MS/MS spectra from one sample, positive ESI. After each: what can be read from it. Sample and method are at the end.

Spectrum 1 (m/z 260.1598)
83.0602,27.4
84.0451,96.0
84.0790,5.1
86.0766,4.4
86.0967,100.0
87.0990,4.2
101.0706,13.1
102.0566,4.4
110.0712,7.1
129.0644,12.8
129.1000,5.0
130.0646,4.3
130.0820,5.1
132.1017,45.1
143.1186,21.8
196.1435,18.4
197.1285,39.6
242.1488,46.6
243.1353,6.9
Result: Level 3: related to the [M+H]+ ion of gamma-Glutamylleucine, CC(C)CC(NC(=O)CCC(N)C(=O)O)C(=O)O, with +HN -O (-0.9840 Da). So [M+H]+ of C11H21N3O4. Treat the relationship as a lead only. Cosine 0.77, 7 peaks. It comes off at 0.6 min.
Assigned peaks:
- 83.0602 = C4H7N2+ (loss of C7H15NO4)
- 84.0451 = C4H6NO+ (loss of C7H16N2O3)
- 86.0967 = C5H12N+ (loss of C6H10N2O4)
- 101.0706 = C4H9N2O+ (loss of C7H13NO3)
- 129.0644 = C5H9N2O2+ (loss of C6H13NO2)
- 132.1017 = C6H14NO2+ (loss of C5H8N2O2)
- 197.1285 = C10H17N2O2+ (loss of CH5NO2)
- 242.1488 = C11H20N3O3+ (loss of H2O)

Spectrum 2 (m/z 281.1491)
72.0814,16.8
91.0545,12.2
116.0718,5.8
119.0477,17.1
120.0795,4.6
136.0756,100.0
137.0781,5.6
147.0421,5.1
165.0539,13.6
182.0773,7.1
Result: Neutral formula C14H20N2O4 ([M+H]+); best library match Tyrosyl-Valine, SMILES CC(C)C(NC(=O)C(N)Cc1ccc(O)cc1)C(=O)O. Regioisomers cannot be ruled out by MS2. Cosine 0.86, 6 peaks. It comes off at 0.6 min.
Assigned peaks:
- 72.0814 = C4H10N+ valine immonium
- 91.0545 = C7H7+ benzyl/tropylium
- 119.0477 = C8H7O+ (loss of C6H14N2O3)
- 136.0756 = C8H10NO+ tyrosine immonium
- 165.0539 = C9H9O3+ (loss of C5H12N2O)

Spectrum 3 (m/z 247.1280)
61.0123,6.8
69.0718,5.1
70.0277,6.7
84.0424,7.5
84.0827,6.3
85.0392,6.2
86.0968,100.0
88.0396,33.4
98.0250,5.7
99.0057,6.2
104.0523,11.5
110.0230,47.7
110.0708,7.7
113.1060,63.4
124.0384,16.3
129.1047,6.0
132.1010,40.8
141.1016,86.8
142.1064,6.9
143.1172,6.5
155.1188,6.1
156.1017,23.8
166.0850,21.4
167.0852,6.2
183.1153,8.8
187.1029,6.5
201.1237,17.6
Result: Formula C10H18N2O5, ion [M+H]+. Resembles aspartylleucine (CC(C)CC(NC(=O)C(N)CC(=O)O)C(=O)O) but not peak for peak; possibly an isomer. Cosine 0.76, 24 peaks. It comes off at 0.7 min.
Assigned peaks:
- 70.0277 = C3H4NO+ (loss of C7H15NO4)
- 84.0424 = C4H6NO+ (loss of C6H13NO4)
- 85.0392 = C3H5N2O+ (loss of C7H14O4)
- 86.0968 = C5H12N+ (loss of C5H7NO5)
- 88.0396 = C3H6NO2+ (loss of C7H13NO3)
- 110.0230 = C5H4NO2+ (loss of C5H15NO3)
- 113.1060 = C6H13N2+ (loss of C4H6O5)
- 124.0384 = C6H6NO2+ (loss of C4H13NO3)
- 132.1010 = C6H14NO2+ (loss of C4H5NO3)
- 141.1016 = C7H13N2O+ (loss of C3H6O4)
- 143.1172 = C7H15N2O+ (loss of C3H4O4)
- 156.1017 = C8H14NO2+ (loss of C2H5NO3)
- 166.0850 = C9H12NO2+ (loss of CH7NO3)

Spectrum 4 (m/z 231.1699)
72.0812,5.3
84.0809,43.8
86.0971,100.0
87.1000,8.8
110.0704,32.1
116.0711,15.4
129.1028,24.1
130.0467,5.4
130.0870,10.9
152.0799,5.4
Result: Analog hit: H-Pro-Val-OH | CC(C)C(NC(=O)C1CCCN1)C(=O)O | [M+H]+ | delta +16.0313 | +CH4. Formula C11H22N2O3, [M+H]+. The link is tentative. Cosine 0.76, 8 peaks. It comes off at 0.8 min.
Assigned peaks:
- 72.0812 = C4H10N+ (loss of C7H13NO3)
- 84.0809 = C5H10N+ (loss of C6H13NO3)
- 86.0971 = C5H12N+ (loss of C6H11NO3)
- 116.0711 = C5H10NO2+ (loss of C6H13NO)

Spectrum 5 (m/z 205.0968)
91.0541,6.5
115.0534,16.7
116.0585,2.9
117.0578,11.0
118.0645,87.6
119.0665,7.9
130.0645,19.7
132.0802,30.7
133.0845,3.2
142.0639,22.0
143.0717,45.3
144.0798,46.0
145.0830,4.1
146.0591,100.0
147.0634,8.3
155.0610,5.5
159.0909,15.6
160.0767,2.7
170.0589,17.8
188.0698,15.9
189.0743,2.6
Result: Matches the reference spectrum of Tryptophan. Formula C11H12N2O2, ion [M+H]+, structure c1(CC(N)C(=O)O)c[nH]c2ccccc12. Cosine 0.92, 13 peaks. It comes off at 0.9 min.
Assigned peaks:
- 91.0541 = C7H7+ (loss of C4H6N2O2)
- 115.0534 = C9H7+ (loss of C2H6N2O2)
- 118.0645 = C8H8N+ (loss of C3H5NO2)
- 130.0645 = C9H8N+ indolylmethyl (quinolinium)
- 132.0802 = C9H10N+ (loss of C2H3NO2)
- 142.0639 = C10H8N+ (loss of CH5NO2)
- 144.0798 = C10H10N+ (loss of CH3NO2)
- 146.0591 = C9H8NO+ (loss of C2H5NO)
- 159.0909 = C10H11N2+ tryptophan immonium
- 170.0589 = C11H8NO+ (loss of H2O + NH3)
- 188.0698 = C11H10NO2+ (loss of NH3)

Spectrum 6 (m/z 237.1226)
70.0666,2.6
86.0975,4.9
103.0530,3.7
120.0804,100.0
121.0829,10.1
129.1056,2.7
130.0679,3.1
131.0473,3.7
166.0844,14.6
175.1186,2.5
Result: Ion C12H17N2O3+, likely [M+H]+ of C12H16N2O3; structure open. Likely class: Carboxylic acids and derivatives. It comes off at 1.0 min.
Chance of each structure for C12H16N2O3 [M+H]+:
- 2-(ethylcarbamoylamino)-3-phenylpropanoic acid, CCNC(=O)NC(Cc1ccccc1)C(=O)O 14%
- Ala-phe, CC(N)C(=O)NC(Cc1ccccc1)C(=O)O 11%
- beta-Ala-Phe, NCCC(=O)NC(Cc1ccccc1)C(=O)O 5%
- none of these 70%
Assigned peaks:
- 120.0804 = C8H10N+ (loss of C4H7NO3)
- 166.0844 = C9H12NO2+ (loss of C3H5NO)

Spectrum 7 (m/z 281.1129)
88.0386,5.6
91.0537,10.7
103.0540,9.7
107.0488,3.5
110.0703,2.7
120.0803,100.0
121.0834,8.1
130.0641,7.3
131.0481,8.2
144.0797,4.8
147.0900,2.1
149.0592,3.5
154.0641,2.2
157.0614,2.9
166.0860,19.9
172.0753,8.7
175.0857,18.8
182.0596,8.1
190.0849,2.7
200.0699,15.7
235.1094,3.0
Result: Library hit: Asp-Phe; C13H16N2O5; [M+H]+; OC(=O)CC(N)C(O)=NC(Cc1ccccc1)C(=O)O. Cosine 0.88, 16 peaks. It comes off at 1.0 min.
Assigned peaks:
- 88.0386 = C3H6NO2+ (loss of C10H11NO3)
- 91.0537 = C7H7+ benzyl/tropylium
- 103.0540 = C8H7+ (loss of C5H10N2O5)
- 107.0488 = C7H7O+ (loss of C6H10N2O4)
- 120.0803 = C8H10N+ phenylalanine immonium
- 130.0641 = C9H8N+ (loss of C4H9NO5)
- 131.0481 = C9H7O+ (loss of C4H10N2O4)
- 144.0797 = C10H10N+ (loss of C3H7NO5)
- 149.0592 = C9H9O2+ (loss of C4H8N2O3)
- 166.0860 = C9H12NO2+ (loss of C4H5NO3)
- 172.0753 = C11H10NO+ (loss of C2H7NO4)
- 175.0857 = C10H11N2O+ (loss of C3H6O4)
- 182.0596 = C12H8NO+ (loss of CH9NO4)
- 190.0849 = C11H12NO2+ (loss of C2H5NO3)
- 200.0699 = C12H10NO2+ (loss of CH7NO3)

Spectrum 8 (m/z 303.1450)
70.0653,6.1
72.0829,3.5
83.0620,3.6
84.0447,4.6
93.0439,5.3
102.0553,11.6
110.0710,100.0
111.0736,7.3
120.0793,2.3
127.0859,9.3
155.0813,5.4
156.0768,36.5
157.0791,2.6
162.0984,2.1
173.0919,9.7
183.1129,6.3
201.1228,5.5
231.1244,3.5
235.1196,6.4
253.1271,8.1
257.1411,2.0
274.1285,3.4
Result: Level 4: C15H18N4O3 | [M+H]+. It comes off at 1.3 min.
Assigned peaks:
- 70.0653 = C4H8N+
- 84.0447 = C4H6NO+
- 93.0439 = C5H5N2+
- 102.0553 = C4H8NO2+
- 110.0710 = C5H8N3+ (loss of C10H11NO3)
- 127.0859 = C6H11N2O+ (loss of C9H8N2O2)
- 155.0813 = C7H11N2O2+ (loss of C8H8N2O)
- 173.0919 = C7H13N2O3+ (loss of C8H6N2)
- 253.1271 = C11H17N4O3+ (loss of C4H2)

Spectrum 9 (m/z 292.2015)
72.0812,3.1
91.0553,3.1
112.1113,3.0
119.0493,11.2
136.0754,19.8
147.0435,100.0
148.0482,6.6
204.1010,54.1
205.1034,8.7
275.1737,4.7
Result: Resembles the [M+H]+ spectrum of a known compound (NCCCCNCCCNC(=O)C=Cc1ccccc1, m/z 276.2070); the precursor differs by +O. Likely C16H25N3O2, observed as [M+H]+. The formula is firmer than the structure. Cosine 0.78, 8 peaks. It comes off at 2.1 min.
Assigned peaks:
- 72.0812 = C4H10N+
- 112.1113 = C7H14N+ (loss of C9H12N2O2)
- 119.0493 = C8H7O+ (loss of C8H19N3O)
- 147.0435 = C9H7O2+ (loss of C7H19N3)
- 204.1010 = C12H14NO2+ (loss of C4H12N2)
- 275.1737 = C16H23N2O2+ (loss of NH3)

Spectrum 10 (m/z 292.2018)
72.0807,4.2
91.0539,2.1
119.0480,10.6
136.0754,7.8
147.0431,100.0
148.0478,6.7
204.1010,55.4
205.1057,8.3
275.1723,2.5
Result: Level 3: related to the [M+H]+ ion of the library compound, NCCCCNCCCNC(=O)C=Cc1ccccc1, with +O (+15.9949 Da). Formula C16H25N3O2, [M+H]+. Most simply an extra oxygen (hydroxylated or oxidized form), position undetermined. The scaffold is a hypothesis. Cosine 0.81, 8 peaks. It comes off at 2.2 min.
Assigned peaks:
- 72.0807 = C4H10N+
- 119.0480 = C8H7O+ (loss of C8H19N3O)
- 147.0431 = C9H7O2+ (loss of C7H19N3)
- 204.1010 = C12H14NO2+ (loss of C4H12N2)
- 275.1723 = C16H23N2O2+ (loss of NH3)

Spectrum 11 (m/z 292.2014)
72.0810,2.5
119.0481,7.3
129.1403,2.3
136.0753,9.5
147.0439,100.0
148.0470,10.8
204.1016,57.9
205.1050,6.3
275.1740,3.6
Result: Ion C16H26N3O2+, likely [M+H]+ of C16H25N3O2; structure open. It comes off at 2.2 min.
Chance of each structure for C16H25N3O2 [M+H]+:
- p-Coumaroyl spermidine, NCCCNCCCCNC(=O)C=Cc1ccc(O)cc1 18%
- NCCCCNCCCNC(=O)C=Cc1ccc(O)cc1 (in silico) 16%
- none of these 66%
Assigned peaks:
- 119.0481 = C8H7O+ (loss of C8H19N3O)
- 136.0753 = C8H10NO+ (loss of C8H16N2O)
- 147.0439 = C9H7O2+ (loss of C7H19N3)
- 204.1016 = C12H14NO2+ (loss of C4H12N2)

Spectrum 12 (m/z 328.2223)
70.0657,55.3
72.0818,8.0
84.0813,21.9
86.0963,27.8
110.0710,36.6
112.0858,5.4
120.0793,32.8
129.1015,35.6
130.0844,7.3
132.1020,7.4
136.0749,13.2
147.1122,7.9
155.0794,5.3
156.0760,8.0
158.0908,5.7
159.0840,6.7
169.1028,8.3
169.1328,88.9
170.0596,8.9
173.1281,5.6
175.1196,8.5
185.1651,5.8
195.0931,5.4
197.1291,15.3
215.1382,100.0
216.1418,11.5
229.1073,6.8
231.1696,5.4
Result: Ion C16H30N3O4+, likely [M+H]+ of C16H29N3O4; structure open. It comes off at 3.3 min.
Chance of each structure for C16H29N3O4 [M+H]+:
- Pro-Val-Ile, CCC(C)C(NC(=O)C(NC(=O)C1CCCN1)C(C)C)C(=O)O 20%
- none of these 80%
Assigned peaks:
- 70.0657 = C4H8N+
- 84.0813 = C5H10N+
- 86.0963 = C5H12N+
- 110.0710 = C5H8N3+
- 112.0858 = C5H10N3+
- 120.0793 = C8H10N+
- 129.1015 = C6H13N2O+ (loss of C10H17NO3)
- 130.0844 = C6H12NO2+ (loss of C10H18N2O2)
- 132.1020 = C6H14NO2+ (loss of C10H16N2O2)
- 136.0749 = C8H10NO+ (loss of C8H20N2O3)
- 147.1122 = C6H15N2O2+ (loss of C10H15NO2)
- 155.0794 = C7H11N2O2+ (loss of C9H19NO2)
- 156.0760 = C6H10N3O2+ (loss of C10H20O2)
- 158.0908 = C6H12N3O2+ (loss of C10H18O2)
- 169.1328 = C9H17N2O+ (loss of C7H13NO3)
- 170.0596 = C11H8NO+ (loss of C5H22N2O3)
- 173.1281 = C8H17N2O2+ (loss of C8H13NO2)
- 197.1291 = C15H17+ (loss of CH13N3O4)
- 215.1382 = C10H19N2O3+ (loss of C6H11NO)
- 231.1696 = C11H23N2O3+ (loss of C5H7NO)

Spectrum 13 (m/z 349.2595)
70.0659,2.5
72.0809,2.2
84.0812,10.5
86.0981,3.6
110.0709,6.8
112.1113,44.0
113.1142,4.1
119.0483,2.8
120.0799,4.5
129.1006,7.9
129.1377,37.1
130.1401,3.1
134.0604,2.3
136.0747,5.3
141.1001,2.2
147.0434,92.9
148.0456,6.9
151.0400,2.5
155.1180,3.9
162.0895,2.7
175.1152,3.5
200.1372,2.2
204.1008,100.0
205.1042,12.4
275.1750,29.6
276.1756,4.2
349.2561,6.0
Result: Ion C19H33N4O2+, likely [M+H]+ of C19H32N4O2; structure open. It comes off at 3.4 min.
Chance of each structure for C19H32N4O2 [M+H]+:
- NCCCNCCCCNCCCNC(=O)C=Cc1ccc(O)cc1 (in silico) 19%
- NCCCNCCCCNCCCNC(=O)C=Cc1cccc(O)c1 13%
- none of these 68%
Assigned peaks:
- 84.0812 = C5H10N+
- 110.0709 = C5H8N3+
- 112.1113 = C7H14N+
- 120.0799 = C8H10N+
- 129.1006 = C6H13N2O+
- 129.1377 = C7H17N2+
- 136.0747 = C8H10NO+
- 147.0434 = C9H7O2+
- 204.1008 = C12H14NO2+ (loss of C7H19N3)
- 275.1750 = C16H23N2O2+ (loss of C3H10N2)
- 349.2561 = C19H33N4O2+ precursor

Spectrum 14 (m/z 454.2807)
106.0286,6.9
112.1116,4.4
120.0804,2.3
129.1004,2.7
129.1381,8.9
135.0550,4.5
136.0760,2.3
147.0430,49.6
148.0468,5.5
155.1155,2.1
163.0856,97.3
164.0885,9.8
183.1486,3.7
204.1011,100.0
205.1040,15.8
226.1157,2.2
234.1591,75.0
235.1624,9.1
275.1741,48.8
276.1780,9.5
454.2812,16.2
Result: No annotation. It comes off at 3.4 min.

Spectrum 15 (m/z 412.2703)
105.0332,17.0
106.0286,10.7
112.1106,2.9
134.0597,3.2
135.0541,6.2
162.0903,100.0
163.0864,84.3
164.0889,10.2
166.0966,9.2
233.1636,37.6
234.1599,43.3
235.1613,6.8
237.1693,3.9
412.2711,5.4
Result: Ion C23H34N5O2+, likely [M+H]+ of C23H33N5O2; structure open. Likely class: Pyridines and derivatives. It comes off at 3.5 min.
Assigned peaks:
- 105.0332 = C7H5O+
- 106.0286 = C6H4NO+
- 135.0541 = C7H7N2O+
- 162.0903 = C10H12NO+
- 163.0864 = C9H11N2O+
- 166.0966 = C8H12N3O+
- 233.1636 = C14H21N2O+ (loss of C9H13N3O)
- 412.2711 = C23H34N5O2+ precursor

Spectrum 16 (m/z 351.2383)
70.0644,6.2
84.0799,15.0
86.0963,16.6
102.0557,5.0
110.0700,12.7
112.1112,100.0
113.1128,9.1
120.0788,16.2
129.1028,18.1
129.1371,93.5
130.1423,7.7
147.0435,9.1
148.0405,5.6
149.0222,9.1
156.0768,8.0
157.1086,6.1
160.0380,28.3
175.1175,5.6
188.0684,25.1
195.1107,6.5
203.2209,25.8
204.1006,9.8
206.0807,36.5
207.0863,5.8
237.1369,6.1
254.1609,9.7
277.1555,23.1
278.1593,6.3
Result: Ion C18H31N4O3+, likely [M+H]+ of C18H30N4O3; structure open. Likely class: Benzene and substituted derivatives. It comes off at 3.5 min.
Chance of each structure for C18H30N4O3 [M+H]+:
- NCCCNCCCCNCCCNC(=O)c1ccccc1C(=O)O (in silico) 21%
- none of these 79%
Assigned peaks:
- 70.0644 = C4H8N+
- 84.0799 = C5H10N+
- 86.0963 = C5H12N+
- 110.0700 = C5H8N3+
- 112.1112 = C7H14N+
- 120.0788 = C8H10N+
- 129.1371 = C7H17N2+
- 147.0435 = C9H7O2+
- 149.0222 = C8H5O3+
- 160.0380 = C9H6NO2+ (loss of C9H25N3O)
- 175.1175 = C6H15N4O2+ (loss of C12H16O)
- 188.0684 = C11H10NO2+ (loss of C7H21N3O)
- 195.1107 = C10H15N2O2+ (loss of C8H16N2O)
- 203.2209 = C10H27N4+ (loss of C8H4O3)
- 204.1006 = C12H14NO2+ (loss of C6H17N3O)
- 206.0807 = C11H12NO3+ (loss of C7H19N3)
- 237.1369 = C16H17N2+ (loss of C2H14N2O3)

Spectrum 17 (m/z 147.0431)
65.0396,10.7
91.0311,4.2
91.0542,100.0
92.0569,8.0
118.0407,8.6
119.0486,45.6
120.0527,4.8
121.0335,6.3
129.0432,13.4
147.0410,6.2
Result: The ion is C9H7O2+. It comes off at 3.6 min.
Assigned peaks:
- 91.0542 = C7H7+ (loss of C2O2)
- 119.0486 = C8H7O+ (loss of CO)

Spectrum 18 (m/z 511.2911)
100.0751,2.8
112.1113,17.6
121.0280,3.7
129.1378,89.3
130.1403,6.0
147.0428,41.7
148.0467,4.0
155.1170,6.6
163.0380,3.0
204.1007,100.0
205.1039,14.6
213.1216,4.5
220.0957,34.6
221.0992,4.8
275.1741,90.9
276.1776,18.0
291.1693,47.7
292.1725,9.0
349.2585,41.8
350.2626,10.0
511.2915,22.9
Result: Ion C28H39N4O5+, likely [M+H]+ of C28H38N4O5; structure open. It comes off at 3.6 min.
Chance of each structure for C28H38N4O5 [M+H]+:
- NCCCNCCCCNCCCN(C(=O)C=Cc1ccc(O)cc1)C(=O)C=Cc1ccc(O)c(O)c1 27%
- O=C(C=Cc1ccc(O)cc1)NCCCNCCCCNCCCNC(=O)C=Cc1ccc(O)c(O)c1 (in silico) 7%
- none of these 66%
Assigned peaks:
- 112.1113 = C7H14N+
- 129.1378 = C7H17N2+
- 147.0428 = C9H7O2+
- 155.1170 = C8H15N2O+
- 204.1007 = C12H14NO2+
- 213.1216 = C10H17N2O3+
- 220.0957 = C12H14NO3+
- 275.1741 = C16H23N2O2+
- 511.2915 = C28H39N4O5+ precursor

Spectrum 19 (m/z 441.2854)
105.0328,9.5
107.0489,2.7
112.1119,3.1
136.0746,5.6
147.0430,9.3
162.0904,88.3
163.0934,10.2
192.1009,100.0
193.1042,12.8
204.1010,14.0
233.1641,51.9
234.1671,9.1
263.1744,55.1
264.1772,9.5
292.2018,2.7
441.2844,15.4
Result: Ion C25H37N4O3+, likely [M+H]+ of C25H36N4O3; structure open. It comes off at 3.7 min.
Chance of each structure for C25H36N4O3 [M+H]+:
- O=C(Cc1ccc(O)cc1)NCCCNCCCCNCCCNC(=O)c1ccccc1 (in silico) 11%
- none of these 89%
Assigned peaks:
- 105.0328 = C7H5O+
- 136.0746 = C8H10NO+
- 147.0430 = C9H7O2+
- 162.0904 = C10H12NO+
- 192.1009 = C11H14NO2+
- 204.1010 = C12H14NO2+
- 233.1641 = C14H21N2O+
- 263.1744 = C15H23N2O2+ (loss of C10H14N2O)
- 441.2844 = C25H37N4O3+ precursor

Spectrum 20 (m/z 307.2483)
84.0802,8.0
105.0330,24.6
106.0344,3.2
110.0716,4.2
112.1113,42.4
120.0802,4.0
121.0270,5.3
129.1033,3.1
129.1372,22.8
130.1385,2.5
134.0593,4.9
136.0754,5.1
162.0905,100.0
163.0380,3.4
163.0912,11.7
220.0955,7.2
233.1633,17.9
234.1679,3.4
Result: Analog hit: FA 8:2;O amide of spermine | [M+H-H2O]+ | delta -16.0313 | -CH4. Ion formula C17H31N4O+. The formula is firmer than the structure. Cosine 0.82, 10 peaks. It comes off at 3.7 min.
Assigned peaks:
- 84.0802 = C5H10N+
- 105.0330 = C7H5O+
- 112.1113 = C7H14N+ (loss of C10H17N3O)
- 129.1372 = C7H17N2+ (loss of C10H14N2O)
- 134.0593 = C8H8NO+ (loss of C9H23N3)
- 136.0754 = C8H10NO+ (loss of C9H21N3)
- 162.0905 = C10H12NO+ (loss of C7H19N3)
- 233.1633 = C14H21N2O+ (loss of C3H10N2)

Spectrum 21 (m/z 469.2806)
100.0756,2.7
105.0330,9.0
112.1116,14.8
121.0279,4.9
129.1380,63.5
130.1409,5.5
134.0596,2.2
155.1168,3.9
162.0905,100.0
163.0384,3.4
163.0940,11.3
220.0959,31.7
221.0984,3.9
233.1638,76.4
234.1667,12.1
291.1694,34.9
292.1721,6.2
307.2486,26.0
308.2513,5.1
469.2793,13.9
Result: Ion C26H37N4O4+, likely [M+H]+ of C26H36N4O4; structure open. It comes off at 3.7 min.
Assigned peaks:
- 105.0330 = C7H5O+
- 112.1116 = C7H14N+
- 121.0279 = C7H5O2+
- 129.1380 = C7H17N2+
- 162.0905 = C10H12NO+
- 220.0959 = C12H14NO3+
- 233.1638 = C14H21N2O+
- 307.2486 = C17H31N4O+ (loss of C9H6O3)
- 469.2793 = C26H37N4O4+ precursor

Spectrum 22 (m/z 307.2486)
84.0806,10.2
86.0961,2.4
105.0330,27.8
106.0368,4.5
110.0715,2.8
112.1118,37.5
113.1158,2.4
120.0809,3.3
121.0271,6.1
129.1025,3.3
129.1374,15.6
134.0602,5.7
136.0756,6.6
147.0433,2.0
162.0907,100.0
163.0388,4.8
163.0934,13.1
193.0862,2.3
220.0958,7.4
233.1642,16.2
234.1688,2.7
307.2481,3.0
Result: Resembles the [M+H-H2O]+ spectrum of FA 8:2;O amide of spermine (m/z 323.2805); the precursor differs by -CH4. Ion formula C17H31N4O+. The formula is firmer than the structure. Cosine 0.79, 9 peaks. May be an in-source fragment of scan 21. It comes off at 3.7 min.
Assigned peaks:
- 84.0806 = C5H10N+
- 105.0330 = C7H5O+
- 112.1118 = C7H14N+ (loss of C10H17N3O)
- 129.1374 = C7H17N2+ (loss of C10H14N2O)
- 134.0602 = C8H8NO+ (loss of C9H23N3)
- 136.0756 = C8H10NO+ (loss of C9H21N3)
- 162.0907 = C10H12NO+ (loss of C7H19N3)
- 233.1642 = C14H21N2O+ (loss of C3H10N2)
- 307.2481 = C17H31N4O+ precursor

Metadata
Source given for the study: food metagenome
Mass spectrometer: maXis
Method: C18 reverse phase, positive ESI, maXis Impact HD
Extract: ethanol-water
Material: food
Data set: GFOP - Food - Plate1-26;28
Repository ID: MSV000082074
